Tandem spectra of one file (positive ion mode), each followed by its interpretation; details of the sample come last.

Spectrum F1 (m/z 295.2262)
(55.0544,63) "C4H7+", (67.0542,92) "C5H7+", (69.0697,68) "C5H9+", (79.0539,60) "C6H7+", (81.0697,100) "C6H9+", (93.0697,69) "C7H9+", (95.0854,51) "C7H11+", (107.0853,48) "C8H11+", (277.2154,93) "C18H29O2+ loss of H2O", (295.2260,93) "C18H31O3+ precursor"
Best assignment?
The ion is C18H31O3+. tR 6.9 min.

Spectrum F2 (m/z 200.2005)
(57.0700,4) "C4H9+", (67.0541,4) "C5H7+", (71.0490,5) "C4H7O+", (74.0962,5) "C4H12N+", (81.0697,5) "C6H9+", (88.0756,12) "C4H10NO+", (123.1162,2) "C9H15+ loss of C3H11NO", (130.1589,23) "C8H20N+ loss of C4H6O", (144.1381,11) "C8H18NO+ loss of C4H8", (200.2006,100) "C12H26NO+ precursor"
Best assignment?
C12H26NO+; most likely C12H25NO as [M+H]+. No structure assigned. tR 6.9 min.
Possible structures for C12H25NO [M+H]+ (probability): N,N-dibutylbutanamide, CCCCN(CCCC)C(=O)CCC, p=47%; other, p=53%

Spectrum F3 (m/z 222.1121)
(58.0652,58) "C3H8N+", (59.0729,9), (91.0663,7), (107.0490,14) "C7H7O+", (118.0409,17) "C8H6O+•", (119.0489,51) "C8H7O+", (135.0437,38) "C8H7O2+ loss of C4H9NO", (163.0386,26) "C9H7O3+ loss of C3H9N", (178.1223,36) "C11H16NO+ loss of CO2", (222.1118,100) "C12H16NO3+ precursor"
Identity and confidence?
The ion is C12H16NO3+. tR 6.9 min.

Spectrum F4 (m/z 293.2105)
(55.0544,20) "C4H7+", (67.0542,29) "C5H7+", (79.0540,24) "C6H7+", (81.0697,44) "C6H9+", (95.0489,40) "C6H7O+", (95.0855,23) "C7H11+", (107.0853,14) "C8H11+", (151.1115,21) "C10H15O+", (275.2000,20) "C18H27O2+ loss of H2O", (293.2101,100) "C18H29O3+ precursor"
What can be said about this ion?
The ion is C18H29O3+. Likely class: Fatty Acyls. tR 6.9 min.

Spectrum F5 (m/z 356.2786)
(55.0544,5) "C4H7+", (60.0445,21) "C2H6NO+", (67.0542,16) "C5H7+", (69.0698,6) "C5H9+", (81.0697,20) "C6H9+", (93.0697,6) "C7H9+", (95.0853,22) "C7H11+", (109.1009,10) "C8H13+", (314.2680,10) "C18H36NO3+ loss of C2H2O", (356.2784,100) "C20H38NO4+ precursor"
Best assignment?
The ion is C20H38NO4+. tR 6.9 min.

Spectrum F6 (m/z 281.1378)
(67.0542,99) "C5H7+", (69.0335,57) "C4H5O+", (69.0699,53) "C5H9+", (81.0697,100) "C6H9+", (82.0730,49), (95.0852,82) "C7H11+", (96.0888,41), (107.0853,97) "C8H11+", (133.0647,93) "C9H9O+", (135.0802,98) "C9H11O+"
Identity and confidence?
The ion is C15H21O5+. tR 6.9 min.

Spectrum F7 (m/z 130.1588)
(57.0700,5) "C4H9+ loss of C4H11N", (74.0962,3) "C4H12N+ loss of C4H8", (84.0806,4), (86.0962,1) "C5H12N+ loss of C3H8", (87.0040,16), (88.1119,34) "C5H14N+ loss of C3H6", (89.0595,1), (96.0091,3), (113.9635,3), (130.1589,100) "C8H20N+ precursor"
What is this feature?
The ion is C8H20N+. Likely class: Organonitrogen compounds. Possibly formed in the source. tR 6.9 min.

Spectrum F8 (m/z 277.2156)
(55.0545,16) "C4H7+", (67.0542,24) "C5H7+", (79.0540,52) "C6H7+", (81.0698,29) "C6H9+", (93.0697,63) "C7H9+", (95.0854,20) "C7H11+", (107.0853,30) "C8H11+", (121.1011,35) "C9H13+", (135.1164,35) "C10H15+", (277.2156,100) "C18H29O2+ precursor"
What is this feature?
The ion is C18H29O2+. Likely class: Fatty Acyls. tR 6.9 min.

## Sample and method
Organism: Mus musculus
Acquired on: Q Exactive
Material: feces
Genotype: wild type
Extract: 70% methanol
Data set: BAAT knockout mouse metabolome
Tags: Mouse, bile acid, BAAT
MassIVE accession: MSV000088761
